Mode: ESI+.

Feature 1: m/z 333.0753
(60.045, 2), (263.070, 3) <C17H11O3+>, (273.075, 14), (274.079, 1), (285.075, 1), (287.069, 2) <C19H11O3+>, (289.049, 38), (290.052, 4),
(291.064, 1), (293.057, 1), (296.257, 1), (304.071, 1), (305.080, 20) <C19H13O4+>, (306.083, 2), (307.059, 1), (314.268, 1),
(315.062, 1), (333.075, 100) <C20H13O5+ precursor>
Result: The ion is C20H13O5+. Confidence 0.98. Eluted at 5.2 min.
Structure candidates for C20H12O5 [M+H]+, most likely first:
1,4,9-trihydroxy-1,2-dihydroperylene-3,10-dione, O=c1ccc2c3c(c4ccc(O)c5c(=O)ccc2c45)C(O)CC(O)=c13 16%
not listed 84%

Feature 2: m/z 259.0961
(109.028, 8) <C6H5O2+>, (121.065, 1) <C8H9O+>, (123.044, 2) <C7H7O2+>, (137.059, 4) <C8H9O2+>, (177.054, 5) <C10H9O3+>, (181.064, 3) <C13H9O+>, (198.067, 2) <C13H10O2+•>, (199.075, 3) <C13H11O2+>,
(213.091, 22) <C14H13O2+>, (214.094, 2), (217.085, 2) <C13H13O3+>, (226.062, 1), (227.070, 5) <C14H11O3+>, (231.101, 3) <C14H15O3+>, (241.085, 17) <C15H13O3+>, (242.089, 1),
(244.072, 1), (259.096, 100) <C15H15O4+ precursor>
Result: Ion C15H15O4+, likely [M+H]+ of C15H14O4; structure open. Confidence 0.94. Eluted at 5.2 min.

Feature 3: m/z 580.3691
(58.065, 25) <C3H8N+>, (86.060, 17) <C4H8NO+>, (86.096, 15) <C5H12N+>, (114.055, 70) <C5H8NO2+>, (157.097, 41) <C7H13N2O2+>, (175.107, 13) <C7H15N2O3+>, (194.117, 100) <C11H16NO2+>, (199.144, 21) <C10H19N2O2+>,
(212.128, 14) <C11H18NO3+>, (271.165, 16) <C13H23N2O4+>, (340.222, 11) <C17H30N3O4+>, (354.238, 15) <C18H32N3O4+>, (439.290, 64) <C22H39N4O5+>, (453.308, 14), (467.285, 63) <C23H39N4O6+>, (552.375, 13),
(563.095, 17), (580.369, 61) <C29H50N5O7+ precursor>
Result: destruxin B2, C29H49N5O7, [M+H]+, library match (level 2). SMILES C(C)(C)C1C(=O)N(C)C(C)C(=O)NCCC(=O)OC(CC(C)C)C(=O)N2CCCC2C(=O)NC(C(C)C)C(=O)N1C. Compound class: Peptidomimetics. Eluted at 5.2 min.

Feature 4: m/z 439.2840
(69.070, 19) <C5H9+>, (71.049, 19) <C4H7O+>, (81.070, 31) <C6H9+>, (83.085, 20) <C6H11+>, (95.085, 28) <C7H11+>, (99.080, 25) <C6H11O+>, (107.085, 28) <C8H11+>, (109.101, 17) <C8H13+>,
(121.101, 20) <C9H13+>, (123.117, 29) <C9H15+>, (135.117, 17) <C10H15+>, (173.096, 22) <C12H13O+>, (225.127, 16) <C16H17O+>, (281.153, 26) <C19H21O2+>, (394.198, 17), (403.262, 20) <C28H35O2+>,
(421.273, 45) <C28H37O3+>, (439.282, 100) <C28H39O4+ precursor>
Result: The ion is C28H39O4+. Confidence 0.98. Eluted at 5.3 min.

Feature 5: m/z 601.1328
(109.028, 5) <C6H5O2+>, (151.039, 13) <C8H7O3+>, (283.059, 15) <C16H11O5+>, (287.054, 3), (301.070, 10) <C16H13O6+>, (390.072, 3), (403.081, 5) <C23H15O7+>, (405.096, 3),
(427.042, 3), (431.075, 7) <C24H15O8+>, (433.091, 14) <C24H17O8+>, (451.102, 5) <C24H19O9+>, (459.070, 32) <C25H15O9+>, (460.073, 5), (477.081, 10) <C25H17O10+>, (583.122, 100) <C32H23O11+>,
(584.125, 17), (601.132, 52) <C32H25O12+ precursor>
Result: Ion C32H25O12+, likely [M+H]+ of C32H24O12; structure open. Confidence 0.98. Eluted at 5.3 min.

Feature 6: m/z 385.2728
(81.070, 12) <C6H9+>, (84.081, 12), (95.085, 19) <C7H11+>, (107.085, 16) <C8H11+>, (109.101, 13) <C8H13+>, (119.085, 12) <C9H11+>, (121.101, 16) <C9H13+>, (135.117, 18) <C10H15+>,
(147.117, 12) <C11H15+>, (185.132, 13) <C14H17+>, (201.163, 12) <C15H21+>, (213.127, 13) <C15H17O+>, (215.179, 15) <C16H23+>, (231.138, 19) <C15H19O2+>, (303.086, 18), (349.252, 23) <C25H33O+>,
(367.262, 63) <C25H35O2+>, (385.273, 100) <C25H37O3+ precursor>
Result: The ion is best explained as C25H37O3+. Eluted at 5.3 min.

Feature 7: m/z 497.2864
(95.049, 1) <C6H7O+>, (151.038, 1) <C8H7O3+>, (199.073, 10) <C11H12NaO2+>, (200.076, 1), (221.151, 1), (257.080, 1) <C15H13O4+>, (273.075, 1), (285.073, 2) <C14H14NaO5+>,
(298.116, 1), (301.070, 1), (303.085, 1), (398.242, 20) <C23H35NaO4+•>, (399.245, 3), (435.286, 1) <C27H40NaO3+>, (437.265, 3) <C26H38NaO4+>, (439.243, 1),
(479.276, 2) <C28H40NaO5+>, (497.286, 100) <C28H42NaO6+ precursor>
Result: Ion C28H42NaO6+, likely [M+Na]+ of C28H42O6; structure open. Confidence 0.99. Eluted at 5.3 min.
Structure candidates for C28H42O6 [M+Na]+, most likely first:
Ambruticin, CCC1OC(C(C)=CC(C)C=CC2C(C)C2C=CC2OC(CC(=O)O)CC(O)C2O)CC=C1C 10%
CC(C=CC(C)C1(C)CCC2(C3=CC(O)C4CC(O)CCC4(C)C3=O)OC(=O)CC21)C(C)(C)O 3%
not listed 87%

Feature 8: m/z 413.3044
(69.069, 9), (85.065, 31), (107.085, 9) <C8H11+>, (109.101, 9) <C8H13+>, (121.101, 13) <C9H13+>, (133.101, 8) <C10H13+>, (147.116, 11) <C11H15+>, (157.101, 20) <C12H13+>,
(159.116, 12) <C12H15+>, (163.111, 9), (171.117, 10) <C13H15+>, (251.179, 24) <C19H23+>, (253.195, 64) <C19H25+>, (254.198, 8), (271.205, 100) <C19H27O+>, (272.209, 13),
(395.294, 9), (413.306, 26) <C27H41O3+ precursor>
Result: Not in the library, but it fragments like diosgenin (CC1CCC2(OC1)OC1CC3C4CC=C5CC(O)CCC5(C)C4CCC3(C)C1C2C) offset by -2.0157 = -H2. So [M+H]+ of C27H40O3. The link is tentative. Eluted at 5.3 min.

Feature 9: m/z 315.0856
(269.080, 1), (283.059, 38) <C16H11O5+>, (284.063, 4), (301.070, 100) <C16H13O6+>, (302.073, 10), (315.088, 13) <C17H15O6+ precursor>
Result: The ion is C17H15O6+. Confidence 1.00. Eluted at 5.4 min.

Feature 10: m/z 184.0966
(72.081, 6) <C4H10N+>, (83.049, 3) <C5H7O+>, (84.960, 5), (93.070, 3) <C7H9+>, (97.065, 3) <C6H9O+>, (100.075, 4) <C5H10NO+>, (111.044, 4) <C6H7O2+>, (123.044, 5) <C7H7O2+>,
(125.060, 26) <C7H9O2+>, (139.075, 36) <C8H11O2+>, (141.054, 3) <C7H9O3+>, (142.049, 4) <C6H8NO3+>, (142.086, 4) <C7H12NO2+>, (157.086, 6) <C8H13O3+>, (165.091, 5), (166.085, 9) <C9H12NO2+>,
(167.070, 22) <C9H11O3+>, (184.096, 100) <C9H14NO3+ precursor>
Result: The ion is C9H14NO3+. Confidence 1.00. Eluted at 5.4 min.

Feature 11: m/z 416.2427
(74.060, 36) <C3H8NO+>, (81.070, 17) <C6H9+>, (102.055, 42) <C4H8NO2+>, (118.086, 16) <C5H12NO2+>, (119.085, 42) <C9H11+>, (120.065, 84) <C4H10NO3+>, (135.044, 47) <C8H7O2+>, (188.055, 18) <C7H10NO5+>,
(197.132, 22) <C15H17+>, (213.163, 39) <C16H21+>, (251.179, 33) <C19H23+>, (253.195, 24) <C19H25+>, (260.200, 31) <C17H26NO+>, (269.189, 23) <C19H25O+>, (271.205, 100) <C19H27O+>, (279.174, 19) <C20H23O+>,
(297.184, 20) <C20H25O2+>, (398.228, 23)
Result: The ion is C24H34NO5+. Confidence 0.99. Eluted at 5.4 min.

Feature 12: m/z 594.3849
(58.065, 21) <C3H8N+>, (70.065, 7) <C4H8N+>, (114.055, 11) <C5H8NO2+>, (157.097, 33) <C7H13N2O2+>, (166.122, 8) <C10H16NO+>, (175.107, 14) <C7H15N2O3+>, (194.117, 100) <C11H16NO2+>, (212.128, 14) <C11H18NO3+>,
(271.165, 11) <C13H23N2O4+>, (283.165, 8) <C14H23N2O4+>, (340.222, 10) <C17H30N3O4+>, (368.253, 15) <C19H34N3O4+>, (453.306, 71) <C23H41N4O5+>, (454.309, 10), (481.300, 51) <C24H41N4O6+>, (482.303, 8),
(566.390, 34) <C29H52N5O6+>, (594.385, 56) <C30H52N5O7+ precursor>
Result: Ion C30H52N5O7+, likely [M+H]+ of C30H51N5O7; structure open. Likely class: Peptidomimetics. Confidence 1.00. Eluted at 5.4 min.
Structure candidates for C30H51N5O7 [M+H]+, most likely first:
Destruxin B, CCC(C)C1N=C(O)C2CCCN2C(=O)C(CC(C)C)OC(=O)CCN=C(O)C(C)N(C)C(=O)C(C(C)C)N(C)C1=O 11%
Bursaphelocide-B, CCC(C)C1N=C(O)C2CCCN2C(=O)C(C(C)CC)OC(=O)CCN=C(O)C(C)N(C)C(=O)C(C(C)C)N(C)C1=O 4%
not listed 85%

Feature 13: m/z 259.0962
(105.070, 2) <C8H9+>, (109.028, 7) <C6H5O2+>, (123.044, 2) <C7H7O2+>, (137.059, 4) <C8H9O2+>, (175.148, 2), (177.054, 5) <C10H9O3+>, (181.064, 3) <C13H9O+>, (198.067, 2) <C13H10O2+•>,
(199.075, 3) <C13H11O2+>, (213.091, 21) <C14H13O2+>, (214.094, 2), (217.085, 2) <C13H13O3+>, (227.070, 4) <C14H11O3+>, (231.101, 3) <C14H15O3+>, (241.085, 16) <C15H13O3+>, (241.195, 4),
(244.072, 2), (259.095, 100) <C15H15O4+ precursor>
Result: Ion C15H15O4+, likely [M+H]+ of C15H14O4; structure open. Confidence 0.92. Eluted at 5.4 min.

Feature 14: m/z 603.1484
(257.081, 1), (273.075, 1), (283.059, 33) <C16H11O5+>, (284.063, 3), (285.075, 2), (286.078, 1), (301.070, 100) <C16H13O6+>, (302.073, 8),
(303.085, 2), (329.065, 3), (330.068, 3), (585.134, 1)
Result: The ion is C32H27O12+. Confidence 0.98. Eluted at 5.5 min.

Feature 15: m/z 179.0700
(56.965, 5), (57.034, 7) <C3H5O+>, (91.054, 3) <C7H7+>, (95.049, 12) <C6H7O+>, (97.991, 2), (105.070, 13) <C8H9+>, (111.044, 2) <C6H7O2+>, (115.054, 2) <C9H7+>,
(116.002, 2), (119.049, 9) <C8H7O+>, (120.044, 5), (123.044, 3) <C7H7O2+>, (133.065, 18) <C9H9O+>, (135.044, 2) <C8H7O2+>, (137.060, 5) <C8H9O2+>, (151.075, 5) <C9H11O2+>,
(161.059, 24) <C10H9O2+>, (179.070, 100) <C10H11O3+ precursor>
Result: Ion C10H11O3+, likely [M+H]+ of C10H10O3; structure open. Confidence 0.88. Eluted at 5.5 min.

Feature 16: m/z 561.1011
(217.049, 9) <C12H9O4+>, (245.044, 22) <C13H9O5+>, (271.060, 10) <C15H11O5+>, (273.039, 32) <C14H9O6+>, (285.039, 17) <C15H9O6+>, (325.034, 14) <C17H9O7+>, (451.082, 9) <C27H15O7+>, (453.097, 9) <C27H17O7+>,
(469.092, 13) <C27H17O8+>, (481.091, 37) <C28H17O8+>, (497.086, 54) <C28H17O9+>, (498.089, 9), (499.101, 23) <C28H19O9+>, (515.096, 18) <C28H19O10+>, (525.081, 23) <C29H17O10+>, (543.091, 57) <C29H19O11+>,
(544.095, 10), (561.101, 100) <C29H21O12+ precursor>
Result: The ion is C29H21O12+. Confidence 0.99. Eluted at 5.6 min.

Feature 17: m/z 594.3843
(58.065, 12) <C3H8N+>, (100.112, 60) <C6H14N+>, (114.055, 38) <C5H8NO2+>, (143.081, 15) <C6H11N2O2+>, (157.097, 20) <C7H13N2O2+>, (194.117, 100) <C11H16NO2+>, (211.144, 16) <C11H19N2O2+>, (212.128, 31) <C11H18NO3+>,
(255.170, 14) <C13H23N2O3+>, (283.165, 15) <C14H23N2O4+>, (368.254, 36) <C19H34N3O4+>, (396.248, 16) <C20H34N3O5+>, (439.290, 52) <C22H39N4O5+>, (453.306, 41) <C23H41N4O5+>, (467.285, 24) <C23H39N4O6+>, (481.301, 39) <C24H41N4O6+>,
(566.390, 38) <C29H52N5O6+>, (594.385, 80) <C30H52N5O7+ precursor>
Result: Ion C30H52N5O7+, likely [M+H]+ of C30H51N5O7; structure open. Likely class: Peptidomimetics. Confidence 1.00. Eluted at 5.6 min.
Structure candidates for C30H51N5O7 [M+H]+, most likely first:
Destruxin B, CCC(C)C1N=C(O)C2CCCN2C(=O)C(CC(C)C)OC(=O)CCN=C(O)C(C)N(C)C(=O)C(C(C)C)N(C)C1=O 10%
Bursaphelocide-B, CCC(C)C1N=C(O)C2CCCN2C(=O)C(C(C)CC)OC(=O)CCN=C(O)C(C)N(C)C(=O)C(C(C)C)N(C)C1=O 5%
not listed 85%

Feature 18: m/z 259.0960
(109.028, 8) <C6H5O2+>, (123.044, 2) <C7H7O2+>, (137.059, 4) <C8H9O2+>, (171.080, 1) <C12H11O+>, (177.054, 6) <C10H9O3+>, (181.064, 4) <C13H9O+>, (198.067, 3) <C13H10O2+•>, (199.075, 4) <C13H11O2+>,
(213.091, 24) <C14H13O2+>, (214.094, 2), (217.085, 2) <C13H13O3+>, (226.062, 1), (227.070, 4) <C14H11O3+>, (231.101, 3) <C14H15O3+>, (241.085, 17) <C15H13O3+>, (242.089, 2),
(244.072, 2), (259.096, 100) <C15H15O4+ precursor>
Result: The ion is C15H15O4+. Confidence 1.00. Eluted at 5.6 min.

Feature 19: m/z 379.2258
(107.085, 23) <C8H11+>, (209.132, 24) <C16H17+>, (221.132, 25) <C17H17+>, (223.148, 37) <C17H19+>, (237.163, 27) <C18H21+>, (247.148, 23) <C19H19+>, (249.163, 40) <C19H21+>, (261.163, 24) <C20H21+>,
(263.179, 100) <C20H23+>, (267.174, 30) <C19H23O+>, (275.179, 32) <C21H23+>, (301.193, 34) <C23H25+>, (315.210, 78) <C24H27+>, (317.225, 28) <C24H29+>, (333.220, 49) <C24H29O+>, (343.205, 32) <C25H27O+>,
(361.215, 77) <C25H29O2+>, (379.226, 45) <C25H31O3+ precursor>
Result: The ion is C25H31O3+. Confidence 0.99. Eluted at 5.6 min.

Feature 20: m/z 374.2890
(67.054, 3), (69.070, 4), (74.024, 20) <C2H4NO2+>, (81.070, 6) <C6H9+>, (83.085, 4), (95.085, 8) <C7H11+>, (109.101, 4), (121.101, 5) <C9H13+>,
(135.117, 4) <C10H15+>, (250.252, 48) <C17H32N+>, (251.257, 4), (268.263, 39) <C17H34NO+>, (269.267, 4), (296.258, 31) <C18H34NO2+>, (297.261, 4), (314.268, 100) <C18H36NO3+>,
(315.271, 12), (374.289, 8) <C20H40NO5+ precursor>
Result: Ion C20H40NO5+, likely [M+H]+ of C20H39NO5; structure open. Likely class: Carboxylic acids and derivatives. Confidence 0.96. Eluted at 5.7 min.
Structure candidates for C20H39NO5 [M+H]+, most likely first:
CCCCCCCCCCCCCC(CC(O)C(N)C(=O)O)OC(C)=O (in silico) 12%
not listed 88%

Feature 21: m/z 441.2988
(69.070, 28) <C5H9+>, (71.085, 67) <C5H11+>, (81.070, 100) <C6H9+>, (83.085, 28) <C6H11+>, (95.085, 55) <C7H11+>, (107.085, 41) <C8H11+>, (121.101, 23) <C9H13+>, (157.101, 24) <C12H13+>,
(161.132, 25) <C12H17+>, (173.096, 34) <C12H13O+>, (199.111, 34) <C14H15O+>, (209.132, 34) <C16H17+>, (227.143, 47) <C16H19O+>, (249.163, 23) <C19H21+>, (291.174, 24), (405.278, 43) <C28H37O2+>,
(423.290, 52) <C28H39O3+>, (441.300, 96) <C28H41O4+ precursor>
Result: The ion is C28H41O4+. Likely class: Steroids and steroid derivatives. Confidence 0.95. Eluted at 5.7 min.

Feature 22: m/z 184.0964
(72.081, 6) <C4H10N+>, (81.070, 4) <C6H9+>, (84.959, 4), (93.070, 5) <C7H9+>, (97.065, 4) <C6H9O+>, (105.033, 13) <C7H5O+>, (111.044, 5) <C6H7O2+>, (111.080, 4) <C7H11O+>,
(123.044, 5) <C7H7O2+>, (125.059, 25) <C7H9O2+>, (139.075, 33) <C8H11O2+>, (142.049, 4) <C6H8NO3+>, (142.077, 4), (157.086, 6) <C8H13O3+>, (165.091, 5), (166.085, 7) <C9H12NO2+>,
(167.070, 20) <C9H11O3+>, (184.096, 100) <C9H14NO3+ precursor>
Result: The ion is C9H14NO3+. Confidence 1.00. Eluted at 5.7 min.

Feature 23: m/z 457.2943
(69.070, 37) <C5H9+>, (71.049, 46) <C4H7O+>, (71.086, 22) <C5H11+>, (81.070, 50) <C6H9+>, (83.085, 30) <C6H11+>, (95.085, 37) <C7H11+>, (107.085, 40) <C8H11+>, (109.101, 23) <C8H13+>,
(119.085, 100) <C9H11+>, (121.101, 27) <C9H13+>, (123.117, 70) <C9H15+>, (135.080, 33) <C9H11O+>, (137.132, 33) <C10H17+>, (189.091, 33) <C12H13O2+>, (313.216, 24) <C21H29O2+>, (421.273, 30) <C28H37O3+>,
(439.284, 42) <C28H39O4+>, (457.295, 68) <C28H41O5+ precursor>
Result: The ion is C28H41O5+. Confidence 0.99. Eluted at 5.7 min.

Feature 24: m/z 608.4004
(58.065, 23) <C3H8N+>, (86.060, 13) <C4H8NO+>, (100.112, 20) <C6H14N+>, (114.055, 51) <C5H8NO2+>, (157.097, 40) <C7H13N2O2+>, (175.107, 15) <C7H15N2O3+>, (194.117, 100) <C11H16NO2+>, (212.128, 12) <C11H18NO3+>,
(213.159, 15) <C11H21N2O2+>, (271.165, 14) <C13H23N2O4+>, (283.165, 6) <C14H23N2O4+>, (340.222, 11) <C17H30N3O4+>, (368.253, 12) <C19H34N3O4+>, (453.306, 63) <C23H41N4O5+>, (454.309, 10), (481.301, 58) <C24H41N4O6+>,
(482.304, 9), (608.400, 35) <C31H54N5O7+ precursor>
Result: The ion is C31H54N5O7+. Confidence 1.00. Eluted at 5.7 min.

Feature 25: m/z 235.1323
(105.070, 5) <C8H9+>, (119.085, 7) <C9H11+>, (131.085, 5) <C10H11+>, (139.039, 6) <C7H7O3+>, (142.077, 6) <C11H10+•>, (144.093, 5) <C11H12+•>, (147.116, 8) <C11H15+>, (157.101, 13) <C12H13+>,
(159.116, 15) <C12H15+>, (161.096, 5) <C11H13O+>, (175.111, 16) <C12H15O+>, (176.119, 6) <C12H16O+•>, (185.096, 11) <C13H13O+>, (189.127, 13) <C13H17O+>, (191.143, 6) <C13H19O+>, (193.122, 7) <C12H17O2+>,
(203.106, 11) <C13H15O2+>, (235.132, 100) <C14H19O3+ precursor>
Result: The ion is C14H19O3+. Likely class: Pyrans. Confidence 1.00. Eluted at 5.7 min.

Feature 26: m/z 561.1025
(245.044, 15) <C13H9O5+>, (257.081, 8) <C15H13O4+>, (258.084, 10), (273.039, 24) <C14H9O6+>, (273.075, 13) <C15H13O5+>, (274.078, 14), (275.081, 12), (285.039, 10) <C15H9O6+>,
(325.034, 10) <C17H9O7+>, (469.092, 11) <C27H17O8+>, (481.091, 30) <C28H17O8+>, (497.086, 45) <C28H17O9+>, (499.102, 21) <C28H19O9+>, (515.096, 20) <C28H19O10+>, (525.080, 21) <C29H17O10+>, (543.091, 55) <C29H19O11+>,
(544.093, 8), (561.102, 100) <C29H21O12+ precursor>
Result: Ion C29H21O12+, likely [M+H]+ of C29H20O12; structure open. Confidence 0.95. Eluted at 5.8 min.
Structure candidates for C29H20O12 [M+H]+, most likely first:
Alternarlactone B, COc1cc(O)c2c(c1)C1=CC(=O)C3(O)Oc4c(O)cc5oc(=O)c6c(O)cc(OC)cc6c5c4C3C1(C)OC2=O 13%
Verrulactone E, COc1cc(O)c2c(c1)C1=CC(=O)C3(O)c4c(OC)cc(O)c5c(=O)oc6cc(O)c(O)c(c6c45)C3C1(C)OC2=O 10%
not listed 77%

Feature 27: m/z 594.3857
(58.065, 30) <C3H8N+>, (70.065, 13) <C4H8N+>, (86.060, 15) <C4H8NO+>, (100.112, 32) <C6H14N+>, (114.055, 52) <C5H8NO2+>, (143.081, 26) <C6H11N2O2+>, (194.117, 100) <C11H16NO2+>, (213.159, 9) <C11H21N2O2+>,
(241.154, 10) <C12H21N2O3+>, (257.149, 26) <C12H21N2O4+>, (326.206, 29) <C16H28N3O4+>, (354.201, 15) <C17H28N3O5+>, (439.290, 73) <C22H39N4O5+>, (440.295, 10), (453.306, 11) <C23H41N4O5+>, (467.285, 54) <C23H39N4O6+>,
(481.301, 11) <C24H41N4O6+>, (594.385, 48) <C30H52N5O7+ precursor>
Result: Ion C30H52N5O7+, likely [M+H]+ of C30H51N5O7; structure open. Likely class: Peptidomimetics. Confidence 1.00. Eluted at 5.8 min.

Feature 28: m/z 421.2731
(69.070, 12) <C5H9+>, (71.085, 15) <C5H11+>, (81.070, 16) <C6H9+>, (83.085, 13) <C6H11+>, (95.085, 20) <C7H11+>, (99.080, 13) <C6H11O+>, (107.085, 18) <C8H11+>, (109.101, 13) <C8H13+>,
(121.101, 16) <C9H13+>, (123.117, 18) <C9H15+>, (237.127, 39) <C17H17O+>, (239.143, 11) <C17H19O+>, (263.143, 23) <C19H19O+>, (265.158, 21) <C19H21O+>, (281.153, 29) <C19H21O2+>, (333.185, 14) <C23H25O2+>,
(403.262, 30) <C28H35O2+>, (421.274, 100) <C28H37O3+ precursor>
Result: The ion is C28H37O3+. Confidence 0.98. Eluted at 5.8 min.

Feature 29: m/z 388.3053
(69.070, 9) <C5H9+>, (74.024, 10) <C2H4NO2+>, (81.070, 14) <C6H9+>, (88.039, 34) <C3H6NO2+>, (95.085, 16) <C7H11+>, (121.101, 12) <C9H13+>, (132.065, 9) <C5H10NO3+>, (135.117, 9) <C10H15+>,
(250.252, 59) <C17H32N+>, (264.268, 18) <C18H34N+>, (268.263, 40) <C17H34NO+>, (282.279, 18) <C18H36NO+>, (296.258, 16) <C18H34NO2+>, (310.273, 50) <C19H36NO2+>, (314.268, 44) <C18H36NO3+>, (328.284, 100) <C19H38NO3+>,
(329.287, 13), (388.310, 30)
Result: Ion C21H42NO5+, likely [M+H]+ of C21H41NO5; structure open. Confidence 0.85. Eluted at 5.8 min.

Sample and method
Sample origin: Alternaria
Mass spectrometer: Q Exactive
Run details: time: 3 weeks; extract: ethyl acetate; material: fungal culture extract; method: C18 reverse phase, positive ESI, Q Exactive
Study: Chemical and Genetic Fungal Diversity
Repository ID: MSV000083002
